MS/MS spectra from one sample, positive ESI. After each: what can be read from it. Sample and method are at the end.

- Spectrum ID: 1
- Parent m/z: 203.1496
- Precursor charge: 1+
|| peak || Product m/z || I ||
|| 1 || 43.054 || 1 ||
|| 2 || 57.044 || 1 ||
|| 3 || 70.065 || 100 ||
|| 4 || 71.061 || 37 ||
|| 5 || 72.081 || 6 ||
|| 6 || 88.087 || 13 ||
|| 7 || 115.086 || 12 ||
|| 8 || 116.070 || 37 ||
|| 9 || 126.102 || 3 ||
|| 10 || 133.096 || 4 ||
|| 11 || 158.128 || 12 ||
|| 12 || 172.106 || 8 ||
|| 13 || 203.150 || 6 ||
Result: Assigned ions: 116.070 C5H10NO2+, 88.087 C3H10N3+, 71.061 C3H7N2+, 70.065 C4H8N+. Level 2: Symmetric dimethylarginine | C8H18N4O2 | [M+H]+ | C(=NC)(NC)NCCCC(N)C(=O)O. Class: Organic acids and derivatives > Carboxylic acids and derivatives. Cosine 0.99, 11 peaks.

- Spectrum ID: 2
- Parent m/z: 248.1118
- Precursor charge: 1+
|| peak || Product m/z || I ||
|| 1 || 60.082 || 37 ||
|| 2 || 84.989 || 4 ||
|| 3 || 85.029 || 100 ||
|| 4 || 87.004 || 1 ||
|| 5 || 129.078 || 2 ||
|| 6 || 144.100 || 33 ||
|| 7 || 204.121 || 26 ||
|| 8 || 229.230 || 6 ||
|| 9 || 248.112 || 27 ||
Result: Assigned ions: 85.029 C4H5O2+, 60.082 C3H10N+. Level 3: CAR 3:1;O2 | C10H17NO6 | [M+H]+.

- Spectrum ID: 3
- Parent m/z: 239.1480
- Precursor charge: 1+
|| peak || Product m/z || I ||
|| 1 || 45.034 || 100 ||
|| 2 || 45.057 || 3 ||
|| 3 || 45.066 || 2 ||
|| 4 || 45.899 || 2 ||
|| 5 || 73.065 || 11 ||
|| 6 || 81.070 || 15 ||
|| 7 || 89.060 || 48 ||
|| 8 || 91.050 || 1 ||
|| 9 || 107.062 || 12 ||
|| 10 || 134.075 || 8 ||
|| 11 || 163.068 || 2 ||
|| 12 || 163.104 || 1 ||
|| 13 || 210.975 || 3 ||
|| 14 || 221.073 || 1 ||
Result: Likely formula C10H22O6 ([M+H]+, ion C10H23O6+). Class: Organooxygen compounds.
Chance of each structure for C10H22O6 [M+H]+: pentaethylene glycol, OCCOCCOCCOCCOCCO (30%); not listed (70%)

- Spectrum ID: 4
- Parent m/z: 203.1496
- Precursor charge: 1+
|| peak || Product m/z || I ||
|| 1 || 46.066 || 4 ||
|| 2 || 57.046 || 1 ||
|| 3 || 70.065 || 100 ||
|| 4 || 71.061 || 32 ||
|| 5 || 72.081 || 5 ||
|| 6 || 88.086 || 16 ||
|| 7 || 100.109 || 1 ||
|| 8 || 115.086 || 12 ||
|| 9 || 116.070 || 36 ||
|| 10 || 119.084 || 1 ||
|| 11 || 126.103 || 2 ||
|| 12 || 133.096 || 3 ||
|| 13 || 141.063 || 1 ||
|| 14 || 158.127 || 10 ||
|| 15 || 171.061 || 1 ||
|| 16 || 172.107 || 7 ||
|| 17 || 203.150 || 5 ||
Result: Main product ions: 116.070 C5H10NO2+, 88.086 C3H10N3+, 71.061 C3H7N2+, 70.065 C4H8N+. Likely formula C8H18N4O2 ([M+H]+, ion C8H19N4O2+). Class: Carboxylic acids and derivatives.

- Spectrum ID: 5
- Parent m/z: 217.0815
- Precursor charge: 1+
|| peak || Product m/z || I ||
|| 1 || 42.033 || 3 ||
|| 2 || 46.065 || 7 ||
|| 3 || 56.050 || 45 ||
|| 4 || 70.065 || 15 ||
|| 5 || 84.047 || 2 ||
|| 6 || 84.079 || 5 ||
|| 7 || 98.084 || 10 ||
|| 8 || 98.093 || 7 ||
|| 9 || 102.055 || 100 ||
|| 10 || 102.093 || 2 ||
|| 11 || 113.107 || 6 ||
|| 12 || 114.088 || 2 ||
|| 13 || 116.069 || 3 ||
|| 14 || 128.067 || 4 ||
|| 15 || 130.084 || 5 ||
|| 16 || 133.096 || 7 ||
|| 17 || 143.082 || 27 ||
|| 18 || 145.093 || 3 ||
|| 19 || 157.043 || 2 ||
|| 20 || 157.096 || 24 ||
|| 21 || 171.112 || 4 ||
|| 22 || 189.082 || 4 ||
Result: Assigned ions: 102.055 C4H8NO2+, 56.050 C3H6N+. Likely formula C8H12N2O5 ([M+H]+, ion C8H13N2O5+). Class: Carboxylic acids and derivatives.
Chance of each structure: 2-[4-(carboxymethyl)-3-oxopiperazin-1-yl]acetic acid, O=C(O)CN1CCN(CC(=O)O)C(=O)C1 as [M+H]+ (39%); Ethylenediaminetriacetic acid, O=C(O)CNCCN(CC(=O)O)CC(=O)O as [M+H-H2O]+ (10%); not listed (51%)

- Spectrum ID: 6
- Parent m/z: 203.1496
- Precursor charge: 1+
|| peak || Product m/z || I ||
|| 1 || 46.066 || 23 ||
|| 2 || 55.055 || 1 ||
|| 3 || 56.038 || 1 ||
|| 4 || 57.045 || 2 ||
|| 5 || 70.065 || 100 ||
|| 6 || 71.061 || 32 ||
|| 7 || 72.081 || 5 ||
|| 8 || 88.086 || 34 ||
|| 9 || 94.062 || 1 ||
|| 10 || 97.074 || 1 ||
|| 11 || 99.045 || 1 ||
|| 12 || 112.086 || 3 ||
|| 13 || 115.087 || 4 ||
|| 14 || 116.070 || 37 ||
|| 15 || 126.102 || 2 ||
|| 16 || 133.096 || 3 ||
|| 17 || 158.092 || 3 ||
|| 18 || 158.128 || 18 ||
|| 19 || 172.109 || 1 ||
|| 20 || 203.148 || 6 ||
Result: Fragment formulas: 116.070 C5H10NO2+, 70.065 C4H8N+. Likely formula C8H18N4O2 ([M+H]+, ion C8H19N4O2+). Class: Carboxylic acids and derivatives.

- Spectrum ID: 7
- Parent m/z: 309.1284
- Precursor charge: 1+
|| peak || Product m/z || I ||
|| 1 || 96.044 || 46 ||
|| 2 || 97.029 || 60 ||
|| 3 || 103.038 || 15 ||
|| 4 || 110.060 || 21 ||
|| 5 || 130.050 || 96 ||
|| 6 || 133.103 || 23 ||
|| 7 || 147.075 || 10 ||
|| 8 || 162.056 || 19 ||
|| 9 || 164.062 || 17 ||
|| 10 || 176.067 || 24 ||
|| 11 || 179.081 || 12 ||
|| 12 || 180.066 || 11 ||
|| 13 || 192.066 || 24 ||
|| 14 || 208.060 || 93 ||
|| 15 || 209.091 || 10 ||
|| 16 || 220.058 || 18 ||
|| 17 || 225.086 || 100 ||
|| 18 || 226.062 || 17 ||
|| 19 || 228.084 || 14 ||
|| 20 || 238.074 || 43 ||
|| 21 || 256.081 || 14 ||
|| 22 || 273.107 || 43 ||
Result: Fragments: 225.086 C10H13N2O4+, 208.060 C10H10NO4+, 130.050 C5H8NO3+. Likely formula C11H20N2O8 ([M+H]+, ion C11H21N2O8+). Class: Carboxylic acids and derivatives.
Chance of each structure for C11H20N2O8 [M+H]+: NC(=O)CCC(NCC(=O)C(O)C(O)C(O)CO)C(=O)O (45%); NC(=O)CCC(NC(C=O)C(O)C(O)C(O)CO)C(=O)O (in silico) (3%); not listed (52%)

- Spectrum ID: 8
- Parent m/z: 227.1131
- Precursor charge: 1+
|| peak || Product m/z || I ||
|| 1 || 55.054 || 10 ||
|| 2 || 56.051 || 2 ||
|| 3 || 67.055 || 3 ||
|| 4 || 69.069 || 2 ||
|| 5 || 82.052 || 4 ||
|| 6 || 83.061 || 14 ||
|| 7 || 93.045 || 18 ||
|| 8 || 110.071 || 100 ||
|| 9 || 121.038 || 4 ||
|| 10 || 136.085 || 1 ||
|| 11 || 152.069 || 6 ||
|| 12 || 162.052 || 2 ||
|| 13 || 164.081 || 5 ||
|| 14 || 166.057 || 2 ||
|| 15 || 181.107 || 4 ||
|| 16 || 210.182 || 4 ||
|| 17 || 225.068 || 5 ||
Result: Assigned ions: 164.081 C8H10N3O+, 110.071 C5H8N3+, 93.045 C5H5N2+, 83.061 C4H7N2+, 55.054 C4H7+. Likely formula C9H14N4O3 ([M+H]+, ion C9H15N4O3+). Class: Carboxylic acids and derivatives.
Chance of each structure for C9H14N4O3 [M+H]+: CC(NC(=O)C(N)Cc1cnc[nH]1)C(=O)O (12%); Alanylhistidine, CC(N)C(=O)NC(Cc1cnc[nH]1)C(=O)O (3%); not listed (85%)

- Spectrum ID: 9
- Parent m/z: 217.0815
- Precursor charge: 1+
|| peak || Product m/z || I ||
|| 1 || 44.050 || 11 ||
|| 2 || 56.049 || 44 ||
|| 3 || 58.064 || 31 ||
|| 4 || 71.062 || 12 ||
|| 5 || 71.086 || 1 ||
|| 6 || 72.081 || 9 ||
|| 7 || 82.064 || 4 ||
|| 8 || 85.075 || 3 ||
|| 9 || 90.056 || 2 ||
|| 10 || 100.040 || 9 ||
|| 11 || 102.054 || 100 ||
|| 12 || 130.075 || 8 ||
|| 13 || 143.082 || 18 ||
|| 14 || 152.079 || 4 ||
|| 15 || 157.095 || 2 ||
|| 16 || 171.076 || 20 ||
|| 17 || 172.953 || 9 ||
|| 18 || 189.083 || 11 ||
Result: Main product ions: 102.054 C4H8NO2+, 58.064 C3H8N+, 56.049 C3H6N+. Likely formula C8H12N2O5 ([M+H]+, ion C8H13N2O5+). Class: Carboxylic acids and derivatives.
Chance of each structure: 2-[4-(carboxymethyl)-3-oxopiperazin-1-yl]acetic acid, O=C(O)CN1CCN(CC(=O)O)C(=O)C1 as [M+H]+ (39%); Ethylenediaminetriacetic acid, O=C(O)CNCCN(CC(=O)O)CC(=O)O as [M+H-H2O]+ (10%); not listed (51%)

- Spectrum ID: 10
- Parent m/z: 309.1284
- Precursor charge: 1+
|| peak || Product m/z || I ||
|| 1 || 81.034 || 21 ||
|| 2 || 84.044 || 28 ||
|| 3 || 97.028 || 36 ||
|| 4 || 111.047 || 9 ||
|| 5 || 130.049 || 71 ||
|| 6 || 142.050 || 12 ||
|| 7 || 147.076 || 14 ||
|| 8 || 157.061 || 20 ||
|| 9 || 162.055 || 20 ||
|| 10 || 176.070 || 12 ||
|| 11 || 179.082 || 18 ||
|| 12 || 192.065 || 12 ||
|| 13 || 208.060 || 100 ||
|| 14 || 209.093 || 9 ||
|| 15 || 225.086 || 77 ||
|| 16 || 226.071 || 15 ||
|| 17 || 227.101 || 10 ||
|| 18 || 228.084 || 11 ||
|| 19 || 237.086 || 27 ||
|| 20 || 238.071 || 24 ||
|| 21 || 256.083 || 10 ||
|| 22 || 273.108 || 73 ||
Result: Fragments: 273.108 C11H17N2O6+, 225.086 C10H13N2O4+, 208.060 C10H10NO4+. Likely formula C11H20N2O8 ([M+H]+, ion C11H21N2O8+). Class: Carboxylic acids and derivatives.
Chance of each structure for C11H20N2O8 [M+H]+: NC(=O)CCC(NCC(=O)C(O)C(O)C(O)CO)C(=O)O (45%); NC(=O)CCC(NC(C=O)C(O)C(O)C(O)CO)C(=O)O (in silico) (3%); not listed (52%)

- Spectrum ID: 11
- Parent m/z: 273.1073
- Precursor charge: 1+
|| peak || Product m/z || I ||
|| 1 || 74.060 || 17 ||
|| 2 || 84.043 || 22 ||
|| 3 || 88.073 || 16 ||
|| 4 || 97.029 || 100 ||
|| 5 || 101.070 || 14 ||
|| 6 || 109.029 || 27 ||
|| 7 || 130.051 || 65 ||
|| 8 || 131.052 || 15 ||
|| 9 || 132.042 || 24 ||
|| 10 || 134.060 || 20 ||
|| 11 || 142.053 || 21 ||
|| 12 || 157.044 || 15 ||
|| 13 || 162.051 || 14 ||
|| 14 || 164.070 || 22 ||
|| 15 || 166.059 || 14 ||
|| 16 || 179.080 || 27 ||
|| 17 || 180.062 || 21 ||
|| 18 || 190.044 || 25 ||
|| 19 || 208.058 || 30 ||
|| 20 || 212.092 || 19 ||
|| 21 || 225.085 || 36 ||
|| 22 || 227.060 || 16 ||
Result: Ion formula C11H17N2O6+; adduct and structure open. This ion alone may not settle the call.

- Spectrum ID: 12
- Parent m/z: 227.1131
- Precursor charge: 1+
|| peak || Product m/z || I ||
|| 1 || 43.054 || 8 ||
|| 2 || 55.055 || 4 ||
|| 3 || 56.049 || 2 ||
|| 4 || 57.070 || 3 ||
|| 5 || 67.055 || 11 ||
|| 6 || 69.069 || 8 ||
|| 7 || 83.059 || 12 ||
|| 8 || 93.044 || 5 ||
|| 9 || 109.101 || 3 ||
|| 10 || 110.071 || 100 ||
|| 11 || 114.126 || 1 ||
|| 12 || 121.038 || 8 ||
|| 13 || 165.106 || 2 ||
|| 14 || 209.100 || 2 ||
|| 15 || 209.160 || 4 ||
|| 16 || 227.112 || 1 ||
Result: Main product ions: 110.071 C5H8N3+, 93.044 C5H5N2+, 83.059 C4H7N2+, 69.069 C5H9+, 67.055 C5H7+, 43.054 C3H7+. Likely formula C9H14N4O3 ([M+H]+, ion C9H15N4O3+). Class: Carboxylic acids and derivatives.
Chance of each structure for C9H14N4O3 [M+H]+: CC(NC(=O)C(N)Cc1cnc[nH]1)C(=O)O (12%); Alanylhistidine, CC(N)C(=O)NC(Cc1cnc[nH]1)C(=O)O (3%); not listed (85%)

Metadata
Species: Homo sapiens
Instrument: 6545 Q-TOF LC/MS
Title: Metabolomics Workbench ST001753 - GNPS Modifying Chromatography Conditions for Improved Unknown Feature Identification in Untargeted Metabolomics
Tags: GNPS
